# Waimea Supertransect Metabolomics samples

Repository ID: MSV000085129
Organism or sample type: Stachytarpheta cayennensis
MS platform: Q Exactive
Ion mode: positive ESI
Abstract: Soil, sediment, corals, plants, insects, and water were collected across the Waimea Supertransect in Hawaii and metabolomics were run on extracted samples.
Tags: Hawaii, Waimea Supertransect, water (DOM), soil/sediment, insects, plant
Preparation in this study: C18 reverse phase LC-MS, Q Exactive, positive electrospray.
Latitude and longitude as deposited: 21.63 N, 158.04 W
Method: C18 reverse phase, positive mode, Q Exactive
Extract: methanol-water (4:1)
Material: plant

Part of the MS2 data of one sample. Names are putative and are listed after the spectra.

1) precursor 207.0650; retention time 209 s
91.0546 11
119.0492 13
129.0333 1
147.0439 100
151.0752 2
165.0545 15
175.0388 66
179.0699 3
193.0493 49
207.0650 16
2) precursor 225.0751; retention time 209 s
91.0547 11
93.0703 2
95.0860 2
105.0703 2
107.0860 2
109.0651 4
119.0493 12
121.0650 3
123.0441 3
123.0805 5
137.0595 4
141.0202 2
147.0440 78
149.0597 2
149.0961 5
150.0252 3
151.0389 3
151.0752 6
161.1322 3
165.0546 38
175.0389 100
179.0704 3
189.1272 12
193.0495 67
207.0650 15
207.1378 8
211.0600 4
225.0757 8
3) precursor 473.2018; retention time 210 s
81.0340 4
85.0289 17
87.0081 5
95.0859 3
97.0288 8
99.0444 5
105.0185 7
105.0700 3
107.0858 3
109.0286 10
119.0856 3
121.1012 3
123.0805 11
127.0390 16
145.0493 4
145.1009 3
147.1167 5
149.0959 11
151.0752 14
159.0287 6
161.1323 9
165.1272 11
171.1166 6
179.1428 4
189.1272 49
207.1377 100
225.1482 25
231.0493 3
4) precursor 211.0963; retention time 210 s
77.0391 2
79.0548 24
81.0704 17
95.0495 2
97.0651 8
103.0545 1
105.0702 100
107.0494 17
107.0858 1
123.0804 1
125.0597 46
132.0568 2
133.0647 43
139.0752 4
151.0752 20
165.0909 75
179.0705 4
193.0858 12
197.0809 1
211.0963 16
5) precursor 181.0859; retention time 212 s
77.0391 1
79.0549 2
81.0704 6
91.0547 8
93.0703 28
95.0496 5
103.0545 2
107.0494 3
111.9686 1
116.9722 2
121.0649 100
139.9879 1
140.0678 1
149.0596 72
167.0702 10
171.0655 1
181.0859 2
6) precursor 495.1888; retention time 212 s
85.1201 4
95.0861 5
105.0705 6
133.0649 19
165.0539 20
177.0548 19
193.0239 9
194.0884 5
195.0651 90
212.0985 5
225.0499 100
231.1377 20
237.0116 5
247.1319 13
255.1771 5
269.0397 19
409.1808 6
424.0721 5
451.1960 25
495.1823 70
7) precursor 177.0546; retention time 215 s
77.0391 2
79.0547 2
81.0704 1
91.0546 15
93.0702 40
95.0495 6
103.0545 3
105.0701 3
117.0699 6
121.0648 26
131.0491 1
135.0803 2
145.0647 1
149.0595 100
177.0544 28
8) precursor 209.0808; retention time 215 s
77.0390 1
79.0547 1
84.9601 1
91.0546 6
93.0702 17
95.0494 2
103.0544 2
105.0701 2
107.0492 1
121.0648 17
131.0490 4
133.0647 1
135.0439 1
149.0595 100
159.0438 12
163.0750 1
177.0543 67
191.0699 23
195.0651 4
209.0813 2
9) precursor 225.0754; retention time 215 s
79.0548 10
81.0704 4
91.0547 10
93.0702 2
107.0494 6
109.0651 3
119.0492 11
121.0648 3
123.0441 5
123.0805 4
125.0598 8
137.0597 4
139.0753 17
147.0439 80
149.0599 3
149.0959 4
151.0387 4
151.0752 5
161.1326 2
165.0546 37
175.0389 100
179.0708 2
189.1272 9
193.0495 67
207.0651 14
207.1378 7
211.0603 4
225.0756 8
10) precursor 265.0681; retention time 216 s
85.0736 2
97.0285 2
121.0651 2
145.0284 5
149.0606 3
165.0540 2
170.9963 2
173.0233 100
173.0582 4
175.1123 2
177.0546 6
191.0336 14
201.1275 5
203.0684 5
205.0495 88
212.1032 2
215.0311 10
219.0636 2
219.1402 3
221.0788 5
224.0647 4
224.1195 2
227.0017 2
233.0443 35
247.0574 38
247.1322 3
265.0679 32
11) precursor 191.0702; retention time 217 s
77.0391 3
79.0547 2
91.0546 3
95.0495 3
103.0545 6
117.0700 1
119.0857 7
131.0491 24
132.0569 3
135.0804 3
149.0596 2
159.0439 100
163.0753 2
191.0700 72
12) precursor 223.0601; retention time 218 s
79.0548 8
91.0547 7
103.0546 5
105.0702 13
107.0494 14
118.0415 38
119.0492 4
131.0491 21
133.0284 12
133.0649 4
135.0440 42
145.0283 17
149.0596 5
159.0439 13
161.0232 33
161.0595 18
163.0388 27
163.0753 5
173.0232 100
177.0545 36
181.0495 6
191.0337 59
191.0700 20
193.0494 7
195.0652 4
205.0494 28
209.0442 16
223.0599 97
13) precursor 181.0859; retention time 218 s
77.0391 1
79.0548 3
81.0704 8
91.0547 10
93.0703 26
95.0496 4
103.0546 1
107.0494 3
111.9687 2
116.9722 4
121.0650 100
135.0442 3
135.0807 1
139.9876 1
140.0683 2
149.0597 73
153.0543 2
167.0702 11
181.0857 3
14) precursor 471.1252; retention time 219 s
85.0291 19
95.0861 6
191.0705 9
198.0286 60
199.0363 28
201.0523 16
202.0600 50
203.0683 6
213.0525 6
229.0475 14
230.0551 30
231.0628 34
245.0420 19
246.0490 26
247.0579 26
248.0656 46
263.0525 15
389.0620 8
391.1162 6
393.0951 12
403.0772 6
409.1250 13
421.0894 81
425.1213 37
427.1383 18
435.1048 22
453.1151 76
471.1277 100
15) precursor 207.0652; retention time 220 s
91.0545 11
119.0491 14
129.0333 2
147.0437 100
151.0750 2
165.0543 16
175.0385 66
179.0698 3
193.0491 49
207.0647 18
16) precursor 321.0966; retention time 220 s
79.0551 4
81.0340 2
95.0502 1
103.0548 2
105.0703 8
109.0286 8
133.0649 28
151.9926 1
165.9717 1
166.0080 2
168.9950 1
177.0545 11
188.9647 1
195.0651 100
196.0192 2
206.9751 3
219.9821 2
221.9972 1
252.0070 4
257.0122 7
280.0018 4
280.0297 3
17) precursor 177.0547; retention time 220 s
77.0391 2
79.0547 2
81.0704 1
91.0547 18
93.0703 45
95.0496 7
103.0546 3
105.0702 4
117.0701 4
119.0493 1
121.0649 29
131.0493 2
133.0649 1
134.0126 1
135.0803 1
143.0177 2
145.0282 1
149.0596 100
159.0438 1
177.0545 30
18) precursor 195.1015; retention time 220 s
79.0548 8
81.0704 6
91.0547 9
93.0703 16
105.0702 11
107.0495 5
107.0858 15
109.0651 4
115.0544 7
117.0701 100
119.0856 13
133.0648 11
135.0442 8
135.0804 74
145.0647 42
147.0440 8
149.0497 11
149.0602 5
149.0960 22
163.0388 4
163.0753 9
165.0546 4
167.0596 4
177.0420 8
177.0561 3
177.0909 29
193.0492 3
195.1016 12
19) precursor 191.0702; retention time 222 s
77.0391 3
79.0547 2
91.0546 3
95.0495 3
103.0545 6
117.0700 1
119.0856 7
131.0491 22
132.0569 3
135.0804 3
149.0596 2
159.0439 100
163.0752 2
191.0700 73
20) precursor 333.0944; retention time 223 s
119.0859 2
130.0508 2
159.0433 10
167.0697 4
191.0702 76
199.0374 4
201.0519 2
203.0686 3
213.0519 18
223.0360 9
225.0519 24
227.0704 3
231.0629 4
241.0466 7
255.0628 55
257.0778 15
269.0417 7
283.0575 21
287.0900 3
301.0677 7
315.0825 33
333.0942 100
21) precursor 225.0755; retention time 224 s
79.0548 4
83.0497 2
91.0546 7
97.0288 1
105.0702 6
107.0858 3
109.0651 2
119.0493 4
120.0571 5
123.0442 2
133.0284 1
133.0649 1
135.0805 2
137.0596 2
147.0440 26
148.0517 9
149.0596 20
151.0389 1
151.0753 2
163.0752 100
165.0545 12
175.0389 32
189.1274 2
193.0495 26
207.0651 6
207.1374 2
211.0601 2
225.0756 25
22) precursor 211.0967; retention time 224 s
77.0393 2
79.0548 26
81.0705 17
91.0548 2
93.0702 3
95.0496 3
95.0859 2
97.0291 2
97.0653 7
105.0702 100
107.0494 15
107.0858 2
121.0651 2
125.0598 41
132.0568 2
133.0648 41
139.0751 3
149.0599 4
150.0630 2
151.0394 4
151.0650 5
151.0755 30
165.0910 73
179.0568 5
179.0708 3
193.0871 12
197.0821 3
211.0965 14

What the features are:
1 (207.0650): Composition C11H11O4+; not identified further.
Annotated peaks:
- m/z 91.0546 C7H7+
- m/z 119.0492 C8H7O+ (C3H4O3 lost)
- m/z 147.0439 C9H7O2+ (C2H4O2 lost)
- m/z 165.0545 C9H9O3+ (C2H2O lost)
- m/z 175.0388 C10H7O3+ (CH4O lost)
- m/z 193.0493 C10H9O4+ (CH2 lost)
- m/z 207.0650 C11H11O4+ precursor
2 (225.0751): Level 3: related to the [M+H]+ ion of Asperochrin F, CC1OC(=O)c2c(ccc(O)c2O)C1O, with +CH2 (+14.0157 Da). That gives C11H12O5 ([M+H]+). The link is tentative.
Annotated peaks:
- m/z 91.0547 C7H7+
- m/z 105.0703 C8H9+
- m/z 109.0651 C7H9O+
- m/z 119.0493 C8H7O+
- m/z 123.0805 C8H11O+
- m/z 137.0595 C8H9O2+ (C3H4O3 lost)
- m/z 147.0440 C9H7O2+ (C2H6O3 lost)
- m/z 151.0389 C8H7O3+ (C3H6O2 lost)
- m/z 151.0752 C9H11O2+ (C2H2O3 lost)
- m/z 165.0546 C9H9O3+ (C2H4O2 lost)
- m/z 175.0389 C10H7O3+ (CH6O2 lost)
- m/z 179.0704 C10H11O3+ (CH2O2 lost)
- m/z 193.0495 C10H9O4+ (CH4O lost)
- m/z 207.0650 C11H11O4+ (H2O lost)
- m/z 211.0600 C10H11O5+ (CH2 lost)
- m/z 225.0757 C11H13O5+ precursor
3 (473.2018): Composition C22H33O11+; not identified further.
Annotated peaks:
- m/z 81.0340 C5H5O+
- m/z 85.0289 C4H5O2+
- m/z 87.0081 C3H3O3+
- m/z 97.0288 C5H5O2+
- m/z 99.0444 C5H7O2+
- m/z 105.0185 C3H5O4+
- m/z 109.0286 C6H5O2+
- m/z 123.0805 C8H11O+
- m/z 127.0390 C6H7O3+
- m/z 145.0493 C6H9O4+
- m/z 147.1167 C11H15+
- m/z 149.0959 C10H13O+
- m/z 151.0752 C9H11O2+
- m/z 159.0287 C6H7O5+
- m/z 161.1323 C12H17+
- m/z 165.1272 C11H17O+
- m/z 171.1166 C13H15+
- m/z 179.1428 C12H19O+
- m/z 189.1272 C13H17O+
- m/z 207.1377 C13H19O2+
- m/z 225.1482 C13H21O3+
4 (211.0963): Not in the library, but it fragments like 1-acetyl-2,4-dimethoxybenzene (COc1ccc(C(C)=O)c(OC)c1) offset by +30.0106 = +CH2O. That gives C11H14O4 ([M+H]+). Treat the relationship as a lead only.
Annotated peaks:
- m/z 79.0548 C6H7+
- m/z 95.0495 C6H7O+
- m/z 103.0545 C8H7+
- m/z 105.0702 C8H9+
- m/z 107.0494 C7H7O+
- m/z 107.0858 C8H11+
- m/z 123.0804 C8H11O+ (C3H4O3 lost)
- m/z 125.0597 C7H9O2+ (C4H6O2 lost)
- m/z 133.0647 C9H9O+ (C2H6O3 lost)
- m/z 139.0752 C8H11O2+ (C3H4O2 lost)
- m/z 151.0752 C9H11O2+ (C2H4O2 lost)
- m/z 165.0909 C10H13O2+ (CH2O2 lost)
- m/z 193.0858 C11H13O3+ (H2O lost)
- m/z 211.0963 C11H15O4+ precursor
5 (181.0859): Composition C10H13O3+; not identified further.
Annotated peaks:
- m/z 81.0704 C6H9+
- m/z 91.0547 C7H7+ (C3H6O3 lost)
- m/z 93.0703 C7H9+ (C3H4O3 lost)
- m/z 95.0496 C6H7O+ (C4H6O2 lost)
- m/z 121.0649 C8H9O+ (C2H4O2 lost)
- m/z 149.0596 C9H9O2+ (CH4O lost)
- m/z 167.0702 C9H11O3+ (CH2 lost)
- m/z 181.0859 C10H13O3+ precursor
6 (495.1888): Unassigned.
7 (177.0546): Composition C10H9O3+; not identified further. Likely class: Benzofurans.
Annotated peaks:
- m/z 91.0546 C7H7+ (C3H2O3 lost)
- m/z 93.0702 C7H9+ (C3O3 lost)
- m/z 95.0495 C6H7O+ (C4H2O2 lost)
- m/z 121.0648 C8H9O+ (C2O2 lost)
- m/z 149.0595 C9H9O2+ (CO lost)
- m/z 177.0544 C10H9O3+ precursor
8 (209.0808): Composition C11H13O4+; not identified further.
Annotated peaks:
- m/z 91.0546 C7H7+
- m/z 93.0702 C7H9+
- m/z 121.0648 C8H9O+ (C3H4O3 lost)
- m/z 149.0595 C9H9O2+ (C2H4O2 lost)
- m/z 159.0438 C10H7O2+ (CH6O2 lost)
- m/z 177.0543 C10H9O3+ (CH4O lost)
- m/z 191.0699 C11H11O3+ (H2O lost)
- m/z 209.0813 C11H13O4+ precursor
9 (225.0754): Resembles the [M+H]+ spectrum of Methyl caffeate (COC(=O)C=Cc1ccc(O)c(O)c1, m/z 195.0652); the precursor differs by +CH2O. Likely C11H12O5, observed as [M+H]+. The formula is firmer than the structure.
Annotated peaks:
- m/z 79.0548 C6H7+
- m/z 91.0547 C7H7+
- m/z 107.0494 C7H7O+
- m/z 109.0651 C7H9O+
- m/z 119.0492 C8H7O+
- m/z 121.0648 C8H9O+
- m/z 137.0597 C8H9O2+ (C3H4O3 lost)
- m/z 147.0439 C9H7O2+ (C2H6O3 lost)
- m/z 165.0546 C9H9O3+ (C2H4O2 lost)
- m/z 175.0389 C10H7O3+ (CH6O2 lost)
- m/z 193.0495 C10H9O4+ (CH4O lost)
- m/z 225.0756 C11H13O5+ precursor
10 (265.0681): Composition C11H14NaO6+; not identified further. Another ion of the same compound would help confirm this.
Annotated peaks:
- m/z 145.0284 C9H5O2+
- m/z 177.0546 C10H9O3+ (CH5NaO3 lost)
- m/z 191.0336 C10H7O4+ (CH7NaO2 lost)
- m/z 203.0684 C10H12NaO3+ (CH2O3 lost)
- m/z 205.0495 C11H9O4+ (H5NaO2 lost)
- m/z 221.0788 C10H14NaO4+ (CO2 lost)
- m/z 247.0574 C11H12NaO5+ (H2O lost)
- m/z 265.0679 C11H14NaO6+ precursor
11 (191.0702): Composition C11H11O3+; not identified further.
Annotated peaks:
- m/z 103.0545 C8H7+ (C3H4O3 lost)
- m/z 119.0857 C9H11+ (C2O3 lost)
- m/z 131.0491 C9H7O+ (C2H4O2 lost)
- m/z 159.0439 C10H7O2+ (CH4O lost)
- m/z 191.0700 C11H11O3+ precursor
12 (223.0601): Composition C11H11O5+; not identified further.
Annotated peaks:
- m/z 79.0548 C6H7+
- m/z 91.0547 C7H7+
- m/z 103.0546 C8H7+
- m/z 105.0702 C8H9+
- m/z 107.0494 C7H7O+
- m/z 118.0415 C8H6O+•
- m/z 119.0492 C8H7O+
- m/z 131.0491 C9H7O+ (C2H4O4 lost)
- m/z 133.0284 C8H5O2+ (C3H6O3 lost)
- m/z 133.0649 C9H9O+ (C2H2O4 lost)
- m/z 135.0440 C8H7O2+ (C3H4O3 lost)
- m/z 145.0283 C9H5O2+ (C2H6O3 lost)
- m/z 149.0596 C9H9O2+ (C2H2O3 lost)
- m/z 159.0439 C10H7O2+ (CH2O2 + H2O lost)
- m/z 161.0232 C9H5O3+ (C2H6O2 lost)
- m/z 161.0595 C10H9O2+ (CH2O3 lost)
- m/z 163.0388 C9H7O3+ (C2H4O2 lost)
- m/z 177.0545 C10H9O3+ (CH2O2 lost)
- m/z 181.0495 C9H9O4+ (C2H2O lost)
- m/z 191.0337 C10H7O4+ (CH4O lost)
- m/z 193.0494 C10H9O4+ (CH2O lost)
- m/z 205.0494 C11H9O4+ (H2O lost)
- m/z 209.0442 C10H9O5+ (CH2 lost)
- m/z 223.0599 C11H11O5+ precursor
13 (181.0859): Composition C10H13O3+; not identified further.
Annotated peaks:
- m/z 81.0704 C6H9+
- m/z 91.0547 C7H7+ (C3H6O3 lost)
- m/z 93.0703 C7H9+ (C3H4O3 lost)
- m/z 121.0650 C8H9O+ (C2H4O2 lost)
- m/z 149.0597 C9H9O2+ (CH4O lost)
- m/z 167.0702 C9H11O3+ (CH2 lost)
- m/z 181.0857 C10H13O3+ precursor
14 (471.1252): C22H24NaO10+; most likely C22H24O10 as [M+Na]+. No structure assigned.
Annotated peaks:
- m/z 85.0291 C4H5O2+
- m/z 95.0861 C7H11+
- m/z 191.0705 C11H11O3+
- m/z 198.0286 C10H7NaO3+•
- m/z 199.0363 C10H8NaO3+
- m/z 201.0523 C10H10NaO3+
- m/z 202.0600 C10H11NaO3+•
- m/z 203.0683 C10H12NaO3+
- m/z 213.0525 C11H10NaO3+
- m/z 229.0475 C11H10NaO4+
- m/z 230.0551 C11H11NaO4+•
- m/z 231.0628 C11H12NaO4+
- m/z 245.0420 C11H10NaO5+
- m/z 247.0579 C11H12NaO5+
- m/z 248.0656 C11H13NaO5+•
- m/z 263.0525 C11H12NaO6+
- m/z 391.1162 C21H20NaO6+ (CH4O4 lost)
- m/z 393.0951 C20H18NaO7+ (C2H6O3 lost)
- m/z 425.1213 C21H22NaO8+ (CH2O2 lost)
- m/z 427.1383 C21H24NaO8+ (CO2 lost)
- m/z 471.1277 C22H24NaO10+ precursor
15 (207.0652): Composition C11H11O4+; not identified further.
Annotated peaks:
- m/z 91.0545 C7H7+
- m/z 119.0491 C8H7O+ (C3H4O3 lost)
- m/z 147.0437 C9H7O2+ (C2H4O2 lost)
- m/z 165.0543 C9H9O3+ (C2H2O lost)
- m/z 175.0385 C10H7O3+ (CH4O lost)
- m/z 193.0491 C10H9O4+ (CH2 lost)
- m/z 207.0647 C11H11O4+ precursor
16 (321.0966): Composition C16H17O7+; not identified further.
Candidates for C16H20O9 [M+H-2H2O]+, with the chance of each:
- Gentiopicroside, C=CC1C2=CCOC(=O)C2=COC1OC1OC(CO)C(O)C(O)C1O: 0.30
- none of these: 0.70
Annotated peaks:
- m/z 105.0703 C8H9+
- m/z 109.0286 C6H5O2+
- m/z 133.0649 C9H9O+
- m/z 177.0545 C10H9O3+
- m/z 195.0651 C10H11O4+
17 (177.0547): Composition C10H9O3+; not identified further. Likely class: Benzofurans.
Annotated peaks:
- m/z 91.0547 C7H7+ (C3H2O3 lost)
- m/z 93.0703 C7H9+ (C3O3 lost)
- m/z 95.0496 C6H7O+ (C4H2O2 lost)
- m/z 121.0649 C8H9O+ (C2O2 lost)
- m/z 149.0596 C9H9O2+ (CO lost)
- m/z 177.0545 C10H9O3+ precursor
18 (195.1015): Composition C11H15O3+; not identified further.
Annotated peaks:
- m/z 79.0548 C6H7+
- m/z 81.0704 C6H9+
- m/z 91.0547 C7H7+
- m/z 93.0703 C7H9+
- m/z 105.0702 C8H9+ (C3H6O3 lost)
- m/z 107.0495 C7H7O+ (C4H8O2 lost)
- m/z 107.0858 C8H11+ (C3H4O3 lost)
- m/z 115.0544 C9H7+ (C2H8O3 lost)
- m/z 117.0701 C9H9+ (C2H6O3 lost)
- m/z 119.0856 C9H11+ (C2H4O3 lost)
- m/z 133.0648 C9H9O+ (C2H6O2 lost)
- m/z 135.0442 C8H7O2+ (C3H8O lost)
- m/z 135.0804 C9H11O+ (C2H4O2 lost)
- m/z 145.0647 C10H9O+ (CH6O2 lost)
- m/z 147.0440 C9H7O2+ (C2H8O lost)
- m/z 149.0602 C9H9O2+ (C2H6O lost)
- m/z 149.0960 C10H13O+ (CH2O2 lost)
- m/z 163.0753 C10H11O2+ (CH4O lost)
- m/z 177.0909 C11H13O2+ (H2O lost)
- m/z 195.1016 C11H15O3+ precursor
19 (191.0702): Composition C11H11O3+; not identified further.
Annotated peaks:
- m/z 103.0545 C8H7+ (C3H4O3 lost)
- m/z 119.0856 C9H11+ (C2O3 lost)
- m/z 131.0491 C9H7O+ (C2H4O2 lost)
- m/z 159.0439 C10H7O2+ (CH4O lost)
- m/z 191.0700 C11H11O3+ precursor
20 (333.0944): C15H18NaO7+; most likely C15H18O7 as [M+Na]+. No structure assigned.
Annotated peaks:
- m/z 167.0697 C9H11O3+
- m/z 191.0702 C11H11O3+
- m/z 199.0374 C10H8NaO3+
- m/z 203.0686 C10H12NaO3+
- m/z 213.0519 C11H10NaO3+
- m/z 225.0519 C12H10NaO3+
- m/z 227.0704 C14H11O3+
- m/z 231.0629 C11H12NaO4+
- m/z 255.0628 C13H12NaO4+ (C2H6O3 lost)
- m/z 287.0900 C14H16NaO5+ (CH2O2 lost)
- m/z 333.0942 C15H18NaO7+ precursor
21 (225.0755): Composition C11H13O5+; not identified further.
Annotated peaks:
- m/z 91.0546 C7H7+
- m/z 105.0702 C8H9+
- m/z 119.0493 C8H7O+
- m/z 147.0440 C9H7O2+ (C2H6O3 lost)
- m/z 149.0596 C9H9O2+ (C2H4O3 lost)
- m/z 163.0752 C10H11O2+ (CH2O3 lost)
- m/z 165.0545 C9H9O3+ (C2H4O2 lost)
- m/z 175.0389 C10H7O3+ (CH6O2 lost)
- m/z 193.0495 C10H9O4+ (CH4O lost)
- m/z 207.0651 C11H11O4+ (H2O lost)
- m/z 225.0756 C11H13O5+ precursor
22 (211.0967): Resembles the [M+H]+ spectrum of 1-acetyl-2,4-dimethoxybenzene (COc1ccc(C(C)=O)c(OC)c1, m/z 181.0859); the precursor differs by +CH2O. Formula C11H14O4, [M+H]+. The scaffold is a hypothesis.
Annotated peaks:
- m/z 79.0548 C6H7+
- m/z 91.0548 C7H7+
- m/z 93.0702 C7H9+
- m/z 95.0496 C6H7O+
- m/z 95.0859 C7H11+
- m/z 105.0702 C8H9+
- m/z 107.0494 C7H7O+
- m/z 107.0858 C8H11+
- m/z 121.0651 C8H9O+ (C3H6O3 lost)
- m/z 125.0598 C7H9O2+ (C4H6O2 lost)
- m/z 133.0648 C9H9O+ (C2H6O3 lost)
- m/z 139.0751 C8H11O2+ (C3H4O2 lost)
- m/z 149.0599 C9H9O2+ (C2H6O2 lost)
- m/z 151.0394 C8H7O3+ (C3H8O lost)
- m/z 151.0755 C9H11O2+ (C2H4O2 lost)
- m/z 165.0910 C10H13O2+ (CH2O2 lost)
- m/z 193.0871 C11H13O3+ (H2O lost)
- m/z 211.0965 C11H15O4+ precursor
